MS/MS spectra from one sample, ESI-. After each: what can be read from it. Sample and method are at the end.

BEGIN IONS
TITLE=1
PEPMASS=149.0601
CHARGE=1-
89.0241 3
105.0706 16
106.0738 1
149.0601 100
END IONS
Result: Ion C9H9O2-, likely [M-H]- of C9H10O2; structure open. Eluted at 213 s. Energy setting: 30.
Candidates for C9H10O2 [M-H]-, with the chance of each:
  Hydrocinnamic acid, O=C(O)CCc1ccccc1: 22%
  2,4-dimethylbenzoic acid, Cc1ccc(C(=O)O)c(C)c1: 10%
  3,4-Dimethylbenzoic acid, Cc1ccc(C(=O)O)cc1C: 9%
  2,3-dimethylbenzoic acid, Cc1cccc(C(=O)O)c1C: 8%
  3,5-dimethylbenzoic acid, Cc1cc(C)cc(C(=O)O)c1: 6%
  something else: 45%
Peak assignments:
  105.0706 C8H9- loss of CO2
  149.0601 precursor

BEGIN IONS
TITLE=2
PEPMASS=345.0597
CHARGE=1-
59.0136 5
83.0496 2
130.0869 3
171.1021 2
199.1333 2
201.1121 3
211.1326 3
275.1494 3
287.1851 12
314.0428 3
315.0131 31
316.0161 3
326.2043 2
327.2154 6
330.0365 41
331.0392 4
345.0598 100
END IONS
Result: The ion is C17H13O8-. Eluted at 213 s. Energy setting: 30.
Peak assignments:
  59.0136 C2H3O2-
  83.0496 C5H7O-
  330.0365 C16H10O8-•
  345.0598 precursor

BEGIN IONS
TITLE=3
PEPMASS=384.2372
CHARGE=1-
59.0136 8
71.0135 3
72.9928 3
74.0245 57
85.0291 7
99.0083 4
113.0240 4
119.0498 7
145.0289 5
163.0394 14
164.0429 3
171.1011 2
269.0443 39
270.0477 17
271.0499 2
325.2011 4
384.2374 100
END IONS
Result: The ion is C20H34NO6-. Likely class: Carboxylic acids and derivatives. Eluted at 214 s. Energy setting: 30.
Peak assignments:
  59.0136 C2H3O2-
  71.0135 C3H3O2-
  72.9928 C2HO3-
  74.0245 C2H4NO2-
  85.0291 C4H5O2-
  99.0083 C4H3O3-
  113.0240 C5H5O3-
  119.0498 C8H7O-
  145.0289 C9H5O2-
  163.0394 C9H7O3-
  171.1011 C9H15O3-
  325.2011 C18H29O5- loss of C2H5NO
  384.2374 precursor

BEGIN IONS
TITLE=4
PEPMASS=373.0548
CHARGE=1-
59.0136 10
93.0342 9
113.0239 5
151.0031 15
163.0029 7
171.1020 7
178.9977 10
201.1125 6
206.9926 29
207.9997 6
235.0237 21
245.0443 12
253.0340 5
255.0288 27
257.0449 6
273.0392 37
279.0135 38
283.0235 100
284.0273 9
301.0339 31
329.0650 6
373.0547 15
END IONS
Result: Ion C18H13O9-, likely [M-H]- of C18H14O9; structure open. Eluted at 214 s. Energy setting: 30.
Peak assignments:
  59.0136 C2H3O2-
  93.0342 C6H5O-
  113.0239 C5H5O3-
  235.0237 C11H7O6-
  245.0443 C13H9O5-
  253.0340 C11H9O7-
  257.0449 C14H9O5-
  273.0392 C14H9O6-
  279.0135 C12H7O8- loss of C6H6O
  301.0339 C15H9O7- loss of C3H4O2
  329.0650 C17H13O7- loss of CO2
  373.0547 precursor

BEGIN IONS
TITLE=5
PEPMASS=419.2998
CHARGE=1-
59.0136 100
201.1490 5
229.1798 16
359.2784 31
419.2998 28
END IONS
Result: The ion is best explained as C22H43O7-. Eluted at 215 s. Energy setting: 30.
Peak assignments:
  59.0136 C2H3O2-
  201.1490 C11H21O3-
  229.1798 C13H25O3-
  359.2784 C20H39O5- loss of C2H4O2
  419.2998 precursor

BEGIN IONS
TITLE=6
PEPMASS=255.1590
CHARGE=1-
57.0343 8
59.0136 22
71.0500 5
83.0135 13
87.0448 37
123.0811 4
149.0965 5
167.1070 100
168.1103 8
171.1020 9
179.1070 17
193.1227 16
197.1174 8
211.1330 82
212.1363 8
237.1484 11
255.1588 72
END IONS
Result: The ion is C14H23O4-. Eluted at 216 s. Energy setting: 30.
Peak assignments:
  57.0343 C3H5O-
  59.0136 C2H3O2-
  71.0500 C4H7O-
  83.0135 C4H3O2-
  87.0448 C4H7O2-
  123.0811 C8H11O-
  149.0965 C10H13O-
  167.1070 C10H15O2- loss of C4H8O2
  171.1020 C9H15O3- loss of C5H8O
  179.1070 C11H15O2- loss of C3H8O2
  193.1227 C12H17O2- loss of C2H6O2
  197.1174 C11H17O3- loss of C3H6O
  211.1330 C12H19O3- loss of C2H4O
  237.1484 C14H21O3- loss of H2O
  255.1588 precursor

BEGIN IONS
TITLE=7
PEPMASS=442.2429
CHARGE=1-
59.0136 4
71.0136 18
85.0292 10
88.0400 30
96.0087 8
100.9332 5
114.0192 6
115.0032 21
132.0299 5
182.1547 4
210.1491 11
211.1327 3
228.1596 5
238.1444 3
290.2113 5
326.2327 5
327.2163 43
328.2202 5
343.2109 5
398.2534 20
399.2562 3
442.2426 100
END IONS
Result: Ion C22H36NO8-, likely [M-H]- of C22H37NO8; structure open. Likely class: Carboxylic acids and derivatives. Eluted at 216 s. Energy setting: 30.
Peak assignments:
  59.0136 C2H3O2-
  71.0136 C3H3O2-
  85.0292 C4H5O2-
  88.0400 C3H6NO2-
  96.0087 C4H2NO2-
  114.0192 C4H4NO3-
  115.0032 C4H3O4-
  132.0299 C4H6NO4-
  182.1547 C11H20NO-
  210.1491 C12H20NO2-
  211.1327 C12H19O3-
  228.1596 C12H22NO3-
  238.1444 C13H20NO3-
  290.2113 C18H28NO2-
  326.2327 C18H32NO4-
  327.2163 C18H31O5-
  343.2109 C18H31O6- loss of C4H5NO2
  398.2534 C21H36NO6- loss of CO2
  442.2426 precursor

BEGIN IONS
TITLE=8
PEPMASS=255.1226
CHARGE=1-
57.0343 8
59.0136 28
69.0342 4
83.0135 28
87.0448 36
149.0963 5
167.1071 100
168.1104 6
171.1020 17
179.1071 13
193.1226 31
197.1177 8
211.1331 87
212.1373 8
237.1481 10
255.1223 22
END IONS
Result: The ion is C13H19O5-. Eluted at 216 s. Energy setting: 30.
Peak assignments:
  57.0343 C3H5O-
  59.0136 C2H3O2-
  69.0342 C4H5O-
  83.0135 C4H3O2-
  87.0448 C4H7O2-
  149.0963 C10H13O-
  167.1071 C10H15O2- loss of C3H4O3
  171.1020 C9H15O3- loss of C4H4O2
  179.1071 C11H15O2- loss of C2H4O3
  193.1226 C12H17O2- loss of CH2O3
  197.1177 C11H17O3- loss of C2H2O2
  211.1331 C12H19O3- loss of CO2
  255.1223 precursor

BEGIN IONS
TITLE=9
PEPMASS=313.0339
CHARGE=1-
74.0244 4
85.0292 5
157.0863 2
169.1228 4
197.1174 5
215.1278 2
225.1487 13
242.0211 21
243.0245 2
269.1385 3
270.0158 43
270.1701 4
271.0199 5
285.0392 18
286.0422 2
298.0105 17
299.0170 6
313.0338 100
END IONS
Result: Ion C16H9O7-, likely [M-H]- of C16H10O7; structure open. Eluted at 216 s. Energy setting: 30.
Peak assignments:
  285.0392 C15H9O6- loss of CO
  313.0338 precursor

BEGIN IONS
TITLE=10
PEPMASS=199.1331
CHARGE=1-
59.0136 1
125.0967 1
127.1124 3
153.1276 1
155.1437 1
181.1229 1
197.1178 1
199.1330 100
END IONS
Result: The ion is C11H19O3-. Eluted at 217 s. Energy setting: 30.
Peak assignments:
  59.0136 C2H3O2-
  125.0967 C8H13O- loss of C3H6O2
  127.1124 C8H15O- loss of C3H4O2
  153.1276 C10H17O- loss of CH2O2
  155.1437 C10H19O- loss of CO2
  181.1229 C11H17O2- loss of H2O
  199.1330 precursor

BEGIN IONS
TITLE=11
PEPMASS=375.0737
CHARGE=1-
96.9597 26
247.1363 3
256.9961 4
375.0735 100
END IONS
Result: Tentative composition C15H19O9S-. Eluted at 219 s. Energy setting: 30.
Peak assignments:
  96.9597 HO4S-
  256.9961 C6H9O9S-
  375.0735 precursor

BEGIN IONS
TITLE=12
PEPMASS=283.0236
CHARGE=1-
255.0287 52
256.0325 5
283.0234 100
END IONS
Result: Ion C15H7O6-, likely [M-H]- of C15H8O6; structure open. Eluted at 219 s. Energy setting: 30.

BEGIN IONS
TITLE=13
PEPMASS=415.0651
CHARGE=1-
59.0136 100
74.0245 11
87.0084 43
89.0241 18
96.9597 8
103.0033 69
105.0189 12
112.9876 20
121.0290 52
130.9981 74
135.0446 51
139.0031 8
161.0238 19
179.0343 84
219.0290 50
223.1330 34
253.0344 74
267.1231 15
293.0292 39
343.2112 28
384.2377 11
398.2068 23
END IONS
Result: Ion C20H15O10-, likely [M-H]- of C20H16O10; structure open. Eluted at 219 s. Energy setting: 30.
Candidates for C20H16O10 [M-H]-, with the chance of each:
  O=C(C=Cc1ccc(O)c(O)c1)OC(C(=O)O)C(OC(=O)c1ccccc1)C(=O)O (in silico): 20%
  something else: 80%
Peak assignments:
  59.0136 C2H3O2-
  87.0084 C3H3O3-
  89.0241 C3H5O3-
  103.0033 C3H3O4-
  105.0189 C3H5O4-
  112.9876 C4HO4-
  121.0290 C7H5O2-
  130.9981 C4H3O5-
  135.0446 C8H7O2-
  161.0238 C9H5O3-
  179.0343 C9H7O4-
  219.0290 C11H7O5-
  253.0344 C11H9O7-
  293.0292 C13H9O8-

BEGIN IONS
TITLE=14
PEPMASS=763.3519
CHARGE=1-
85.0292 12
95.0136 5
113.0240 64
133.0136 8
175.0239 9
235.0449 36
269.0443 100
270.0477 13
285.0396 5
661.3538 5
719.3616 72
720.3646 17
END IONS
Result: Ion C39H55O15-, likely [M-H]- of C39H56O15; structure open. Eluted at 219 s. Energy setting: 30.
Peak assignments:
  85.0292 C4H5O2-
  95.0136 C5H3O2-
  113.0240 C5H5O3-
  133.0136 C4H5O5-
  175.0239 C6H7O6-
  235.0449 C8H11O8-
  269.0443 C15H9O5-
  285.0396 C15H9O6-
  719.3616 C38H55O13- loss of CO2

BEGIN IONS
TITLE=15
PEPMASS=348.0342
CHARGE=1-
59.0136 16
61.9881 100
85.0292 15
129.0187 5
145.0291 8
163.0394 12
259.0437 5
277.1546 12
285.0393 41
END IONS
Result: The ion is best explained as C15H10NO9-. Eluted at 220 s. Energy setting: 30.
Peak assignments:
  59.0136 C2H3O2-
  129.0187 C5H5O4-
  145.0291 C9H5O2-
  163.0394 C9H7O3-

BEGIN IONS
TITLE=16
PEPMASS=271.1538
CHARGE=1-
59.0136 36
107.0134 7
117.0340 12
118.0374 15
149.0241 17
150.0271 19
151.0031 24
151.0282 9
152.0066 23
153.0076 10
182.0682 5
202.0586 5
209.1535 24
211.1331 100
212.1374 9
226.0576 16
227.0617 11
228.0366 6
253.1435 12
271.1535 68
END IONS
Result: The ion is C14H23O5-. Eluted at 220 s. Energy setting: 30.
Peak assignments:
  59.0136 C2H3O2-
  117.0340 C8H5O-
  149.0241 C8H5O3-
  209.1535 C13H21O2- loss of CH2O3
  211.1331 C12H19O3- loss of C2H4O2
  253.1435 C14H21O4- loss of H2O
  271.1535 precursor

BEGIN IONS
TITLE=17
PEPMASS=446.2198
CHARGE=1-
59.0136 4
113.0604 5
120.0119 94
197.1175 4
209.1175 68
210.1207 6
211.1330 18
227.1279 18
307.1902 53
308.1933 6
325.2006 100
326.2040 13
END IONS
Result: The ion is C21H36NO7S-. Eluted at 220 s. Energy setting: 30.
Peak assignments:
  59.0136 C2H3O2-
  113.0604 C6H9O2-
  120.0119 C3H6NO2S-
  197.1175 C11H17O3-
  209.1175 C12H17O3-
  211.1330 C12H19O3-
  227.1279 C12H19O4-
  307.1902 C18H27O4-
  325.2006 C18H29O5-

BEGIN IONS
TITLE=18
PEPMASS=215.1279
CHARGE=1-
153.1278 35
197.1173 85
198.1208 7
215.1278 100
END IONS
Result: The ion is C11H19O4-. Likely class: Fatty Acyls. Eluted at 223 s. Energy setting: 30.
Peak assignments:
  153.1278 C10H17O- loss of CH2O3
  197.1173 C11H17O3- loss of H2O
  215.1278 precursor

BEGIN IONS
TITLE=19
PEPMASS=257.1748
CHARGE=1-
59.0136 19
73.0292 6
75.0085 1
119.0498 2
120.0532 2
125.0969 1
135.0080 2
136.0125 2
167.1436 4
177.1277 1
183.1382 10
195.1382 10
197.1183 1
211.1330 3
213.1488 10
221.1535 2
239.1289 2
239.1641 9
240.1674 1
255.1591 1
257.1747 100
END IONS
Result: The ion is C14H25O4-. Likely class: Fatty Acyls. Eluted at 224 s. Energy setting: 30.
Peak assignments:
  59.0136 C2H3O2-
  73.0292 C3H5O2-
  75.0085 C2H3O3-
  119.0498 C8H7O-
  125.0969 C8H13O-
  167.1436 C11H19O- loss of C3H6O3
  177.1277 C12H17O- loss of C2H8O3
  183.1382 C11H19O2- loss of C3H6O2
  195.1382 C12H19O2- loss of C2H6O2
  197.1183 C11H17O3- loss of C3H8O
  211.1330 C12H19O3- loss of C2H6O
  213.1488 C12H21O3- loss of C2H4O
  221.1535 C14H21O2- loss of 2 H2O
  239.1641 C14H23O3- loss of H2O
  257.1747 precursor

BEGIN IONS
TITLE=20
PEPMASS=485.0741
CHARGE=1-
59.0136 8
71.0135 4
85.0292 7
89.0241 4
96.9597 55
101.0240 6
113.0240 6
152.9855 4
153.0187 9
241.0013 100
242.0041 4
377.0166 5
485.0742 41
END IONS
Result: Ion C20H21O12S-, likely [M-H]- of C20H22O12S; structure open. Eluted at 224 s. Energy setting: 30.
Peak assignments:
  59.0136 C2H3O2-
  71.0135 C3H3O2-
  85.0292 C4H5O2-
  89.0241 C3H5O3-
  96.9597 HO4S-
  101.0240 C4H5O3-
  113.0240 C5H5O3-
  152.9855 C3H5O5S-
  153.0187 C7H5O4-
  241.0013 C6H9O8S-
  377.0166 C13H13O11S-
  485.0742 precursor

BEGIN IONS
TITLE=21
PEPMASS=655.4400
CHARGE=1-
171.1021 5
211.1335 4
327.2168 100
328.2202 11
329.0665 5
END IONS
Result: The ion is C36H63O10-. Likely class: Fatty Acyls. Eluted at 224 s. Energy setting: 30.
Peak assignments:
  171.1021 C9H15O3-
  211.1335 C12H19O3-
  327.2168 C18H31O5-

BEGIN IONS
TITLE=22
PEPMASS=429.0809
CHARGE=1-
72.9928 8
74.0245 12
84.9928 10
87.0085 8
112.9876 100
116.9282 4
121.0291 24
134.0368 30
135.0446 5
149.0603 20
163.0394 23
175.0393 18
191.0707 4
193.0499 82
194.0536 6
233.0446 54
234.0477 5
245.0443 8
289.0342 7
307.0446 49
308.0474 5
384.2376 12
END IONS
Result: Ion C21H17O10-, likely [M-H]- of C21H18O10; structure open. Likely class: Cinnamic acids and derivatives. Eluted at 224 s. Energy setting: 30.
Peak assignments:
  72.9928 C2HO3-
  84.9928 C3HO3-
  87.0085 C3H3O3-
  112.9876 C4HO4-
  121.0291 C7H5O2-
  134.0368 C8H6O2-•
  135.0446 C8H7O2-
  149.0603 C9H9O2-
  163.0394 C9H7O3-
  175.0393 C10H7O3-
  191.0707 C11H11O3-
  193.0499 C10H9O4-
  233.0446 C12H9O5-
  245.0443 C13H9O5-
  289.0342 C14H9O7-
  307.0446 C14H11O8-

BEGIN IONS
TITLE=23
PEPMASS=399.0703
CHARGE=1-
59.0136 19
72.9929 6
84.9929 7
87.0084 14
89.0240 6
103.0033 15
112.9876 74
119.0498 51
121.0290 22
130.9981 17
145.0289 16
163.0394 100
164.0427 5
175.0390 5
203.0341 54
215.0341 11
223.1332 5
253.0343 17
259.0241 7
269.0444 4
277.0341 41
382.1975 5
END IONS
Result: The ion is C20H15O9-. Eluted at 225 s. Energy setting: 30.
Peak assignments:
  59.0136 C2H3O2-
  72.9929 C2HO3-
  84.9929 C3HO3-
  87.0084 C3H3O3-
  89.0240 C3H5O3-
  103.0033 C3H3O4-
  112.9876 C4HO4-
  119.0498 C8H7O-
  121.0290 C7H5O2-
  130.9981 C4H3O5-
  145.0289 C9H5O2-
  163.0394 C9H7O3-
  175.0390 C10H7O3-
  203.0341 C11H7O4-
  215.0341 C12H7O4-
  253.0343 C11H9O7-
  259.0241 C13H7O6-
  269.0444 C15H9O5-
  277.0341 C13H9O7-

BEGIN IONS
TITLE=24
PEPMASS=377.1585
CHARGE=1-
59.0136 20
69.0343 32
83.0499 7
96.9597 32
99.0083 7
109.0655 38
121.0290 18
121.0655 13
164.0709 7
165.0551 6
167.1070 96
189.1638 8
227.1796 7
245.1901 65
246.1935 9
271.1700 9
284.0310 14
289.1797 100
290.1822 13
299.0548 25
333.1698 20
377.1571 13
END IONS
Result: Ion C20H25O7-, likely [M-H]- of C20H26O7; structure open. Eluted at 225 s. Energy setting: 30.
Peak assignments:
  59.0136 C2H3O2-
  69.0343 C4H5O-
  83.0499 C5H7O-
  99.0083 C4H3O3-
  109.0655 C7H9O-
  121.0290 C7H5O2-
  121.0655 C8H9O-
  165.0551 C9H9O3-
  167.1070 C10H15O2-
  189.1638 C14H21-
  227.1796 C17H23-
  245.1901 C17H25O-
  271.1700 C18H23O2-
  289.1797 C18H25O3- loss of C2O4
  333.1698 C19H25O5- loss of CO2
  377.1571 precursor

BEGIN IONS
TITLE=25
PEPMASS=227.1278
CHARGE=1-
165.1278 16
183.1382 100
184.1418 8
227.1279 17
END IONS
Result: The ion is C12H19O4-. Likely class: Fatty Acyls. Eluted at 227 s. Energy setting: 30.
Peak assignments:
  165.1278 C11H17O- loss of CH2O3
  183.1382 C11H19O2- loss of CO2
  227.1279 precursor

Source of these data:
Sample origin: Medicago sativa (alfalfa silage)
Mass spectrometer: Thermo Orbitrap Exploris 120
Study design: Alfalfa silage was prepared with or without a Lactiplantibacillus plantarum BX62 inoculant and analysed by untargeted metabolomics. The study asks whether inoculation changes silage flavonoid content, which is linked to higher milk fat in goats fed the silage.
Method: negative mode
Treatment: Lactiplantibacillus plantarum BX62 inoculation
Material: alfalfa silage
Run details: chromatography: Reversed phase; Phenomenex Kinetex HILIC (50 x 2.1 mm, 2.6 μm); factor: BX62 inoculation
Dataset: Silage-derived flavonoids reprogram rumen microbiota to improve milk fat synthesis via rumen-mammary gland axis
